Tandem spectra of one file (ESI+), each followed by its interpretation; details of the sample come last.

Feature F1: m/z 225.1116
105.0688[33%] <C8H9+>
117.0686[20%] <C9H9+>
123.0795[29%]
133.0999[24%] <C10H13+>
134.0957[26%]
137.0951[26%] <C9H13O+>
151.0751[62%] <C9H11O2+>
151.1107[20%] <C10H15O+>
152.0820[61%] <C9H12O2+•>
161.0952[30%] <C11H13O+>
163.0730[27%]
179.1059[100%] <C11H15O2+>
189.0880[17%]
207.1007[28%] <C12H15O3+>
-> C12H17O4+; most likely C12H16O4 as [M+H]+. No structure assigned. tR 2.9 min.

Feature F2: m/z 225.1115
105.0687[30%] <C8H9+>
119.0845[20%] <C9H11+>
121.1007[20%] <C9H13+>
123.0784[23%]
135.0802[23%] <C9H11O+>
137.0959[22%] <C9H13O+>
147.0786[20%]
149.0576[49%]
149.0954[100%] <C10H13O+>
161.0957[46%] <C11H13O+>
164.0837[24%]
177.0902[53%] <C11H13O2+>
179.1057[51%] <C11H15O2+>
207.1028[22%]
-> C12H17O4+; most likely C12H16O4 as [M+H]+. No structure assigned. Class: Azaphilones. tR 2.5 min.

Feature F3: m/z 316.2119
81.0699[6%] <C6H9+>
84.0811[8%] <C5H10N+>
95.0865[3%]
101.0215[2%]
102.0908[100%] <C5H12NO+>
103.0938[6%]
105.0331[2%]
115.0391[7%] <C5H7O3+>
123.1161[33%] <C9H15+>
124.1207[4%]
128.1058[9%] <C7H14NO+>
149.0592[10%] <C9H9O2+>
184.1684[2%]
316.2110[21%] <C16H30NO5+ (precursor)>
-> C16H30NO5+; most likely C16H29NO5 as [M+H]+. No structure assigned. Class: Fatty Acyls. tR 2.3 min.
Possible structures for C16H29NO5 [M+H]+ (probability): COC(=O)CCC(=O)OCCN1C(C)(C)CC(O)CC1(C)C: 11%; CC1(C)CC(OC(=O)CCCC(=O)O)CC(C)(C)N1CCO (in silico): 3%; COC(=O)CCC(=O)OC1CC(C)(C)N(CCO)C(C)(C)C1 (in silico): 3%; not listed: 83%

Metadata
Organism or sample type: Acrodontium salmoneum
Instrument: impact HD
Preparation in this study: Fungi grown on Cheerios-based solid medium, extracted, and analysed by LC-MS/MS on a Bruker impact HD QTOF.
Medium: Cheerios-based medium
Material: fungal culture extract
Dataset: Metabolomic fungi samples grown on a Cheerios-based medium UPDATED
